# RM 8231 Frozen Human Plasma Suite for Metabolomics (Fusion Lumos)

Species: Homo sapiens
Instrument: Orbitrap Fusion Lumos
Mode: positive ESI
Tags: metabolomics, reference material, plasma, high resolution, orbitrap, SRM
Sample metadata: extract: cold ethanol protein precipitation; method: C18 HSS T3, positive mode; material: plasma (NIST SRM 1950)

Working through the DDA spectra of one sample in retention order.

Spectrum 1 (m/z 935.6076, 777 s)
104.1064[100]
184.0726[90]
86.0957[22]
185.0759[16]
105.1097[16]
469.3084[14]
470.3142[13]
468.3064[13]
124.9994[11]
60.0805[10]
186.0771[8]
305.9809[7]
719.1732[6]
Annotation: Ion formula C44H93N2O14P2+; adduct and structure open.
Fragment ions: 184.0726: C5H15NO4P+ | 124.9994: C2H6O4P+ | 104.1064: C5H14NO+ | 86.0957: C5H12N+ | 60.0805: C3H10N+

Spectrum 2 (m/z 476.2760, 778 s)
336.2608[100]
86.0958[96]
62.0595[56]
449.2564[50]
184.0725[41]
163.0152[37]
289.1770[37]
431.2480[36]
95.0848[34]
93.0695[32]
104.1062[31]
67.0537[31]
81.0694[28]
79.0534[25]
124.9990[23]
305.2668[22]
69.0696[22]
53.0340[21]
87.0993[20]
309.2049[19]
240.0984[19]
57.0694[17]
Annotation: Fragments are those of a lysophosphatidylcholine. Mass fits LPC 15:3, C23H42NO7P, as [M+H]+.
Fragment ions: 309.2049: C18H29O4+ | 305.2668: C17H37O4+ | 240.0984: C8H19NO5P+ | 184.0725: C5H15NO4P+ | 163.0152: C5H8O4P+ | 124.9990: C2H6O4P+ | 104.1062: C5H14NO+ | 95.0848: C7H11+ | 93.0695: C7H9+ | 86.0958: C5H12N+ | 81.0694: C6H9+ | 79.0534: C6H7+ | 69.0696: C5H9+ | 67.0537: C5H7+ | 62.0595: C2H8NO+ | 57.0694: C4H9+

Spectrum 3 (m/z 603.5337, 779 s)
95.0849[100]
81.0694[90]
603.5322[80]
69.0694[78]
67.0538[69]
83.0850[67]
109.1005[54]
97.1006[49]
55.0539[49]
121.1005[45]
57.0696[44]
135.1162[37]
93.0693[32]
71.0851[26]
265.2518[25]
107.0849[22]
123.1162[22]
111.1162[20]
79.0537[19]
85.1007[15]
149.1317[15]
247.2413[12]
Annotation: Likely formula C39H72O5 ([M+H-H2O]+, ion C39H71O4+).
Fragment ions: 603.5322: C39H71O4+ (precursor) | 265.2518: C18H33O+ | 247.2413: C18H31+ | 149.1317: C11H17+ | 135.1162: C10H15+ | 123.1162: C9H15+ | 121.1005: C9H13+ | 111.1162: C8H15+ | 109.1005: C8H13+ | 107.0849: C8H11+ | 97.1006: C7H13+ | 95.0849: C7H11+ | 93.0693: C7H9+ | 85.1007: C6H13+ | 83.0850: C6H11+ | 81.0694: C6H9+ | 79.0537: C6H7+ | 71.0851: C5H11+ | 69.0694: C5H9+ | 67.0538: C5H7+ | 57.0696: C4H9+ | 55.0539: C4H7+

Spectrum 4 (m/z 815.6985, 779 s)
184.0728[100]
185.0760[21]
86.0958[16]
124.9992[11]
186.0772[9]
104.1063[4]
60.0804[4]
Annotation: [M+H]+ of SM 42:1;O2, C47H95N2O6P (rule-based lipid annotation). Only the total of carbons and double bonds is known.
Fragment ions: 184.0728: C5H15NO4P+ | 124.9992: C2H6O4P+ | 86.0958: C5H12N+

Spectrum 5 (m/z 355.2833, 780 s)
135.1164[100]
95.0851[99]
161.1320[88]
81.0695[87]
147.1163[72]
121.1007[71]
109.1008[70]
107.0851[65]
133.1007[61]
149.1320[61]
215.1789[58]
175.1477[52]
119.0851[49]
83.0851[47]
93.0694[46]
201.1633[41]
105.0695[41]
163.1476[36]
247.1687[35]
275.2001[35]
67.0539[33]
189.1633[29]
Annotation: Likely formula C21H38O4 ([M+H]+, ion C21H39O4+).
Fragment ions: 189.1633: C14H21+ | 175.1477: C13H19+ | 163.1476: C12H19+ | 161.1320: C12H17+ | 149.1320: C11H17+ | 147.1163: C11H15+ | 135.1164: C10H15+ | 133.1007: C10H13+ | 121.1007: C9H13+ | 119.0851: C9H11+ | 109.1008: C8H13+ | 107.0851: C8H11+ | 105.0695: C8H9+ | 95.0851: C7H11+ | 93.0694: C7H9+ | 83.0851: C6H11+ | 81.0695: C6H9+ | 67.0539: C5H7+

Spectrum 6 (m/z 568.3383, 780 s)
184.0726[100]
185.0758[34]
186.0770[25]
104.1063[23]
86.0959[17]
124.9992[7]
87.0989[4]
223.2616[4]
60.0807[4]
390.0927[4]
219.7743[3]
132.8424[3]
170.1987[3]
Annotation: Level 3: LPC 22:6 | C30H50NO7P | [M+H]+.
Fragment ions: 184.0726: C5H15NO4P+ | 124.9992: C2H6O4P+ | 104.1063: C5H14NO+ | 86.0959: C5H12N+

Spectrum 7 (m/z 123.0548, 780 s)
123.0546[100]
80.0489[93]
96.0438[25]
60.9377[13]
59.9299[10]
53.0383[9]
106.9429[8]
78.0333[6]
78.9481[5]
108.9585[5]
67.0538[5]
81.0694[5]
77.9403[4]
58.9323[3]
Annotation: [M+H]+ of C6H6N2O: Nicotinamide, NC(=O)c1cccnc1.
Structure candidates for C6H6N2O [M+H]+, most likely first: Nicotinamide, NC(=O)c1cccnc1 0.97 | something else 0.03
Fragment ions: 123.0546: C6H7N2O+ (precursor) | 96.0438: C5H6NO+ loss of HCN | 80.0489: C5H6N+ loss of HNCO | 78.0333: C5H4N+ loss of CH3NO | 67.0538: C5H7+ loss of CN2O | 53.0383: C4H5+ loss of C2H2N2O

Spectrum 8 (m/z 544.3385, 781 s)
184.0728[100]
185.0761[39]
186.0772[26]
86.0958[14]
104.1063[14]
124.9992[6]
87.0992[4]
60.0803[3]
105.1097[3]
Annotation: [M+H]+ of LPC 20:4, C28H50NO7P (rule-based lipid annotation). The chain is known only by its carbons and double bonds.
Fragment ions: 184.0728: C5H15NO4P+ | 124.9992: C2H6O4P+ | 104.1063: C5H14NO+ | 86.0958: C5H12N+
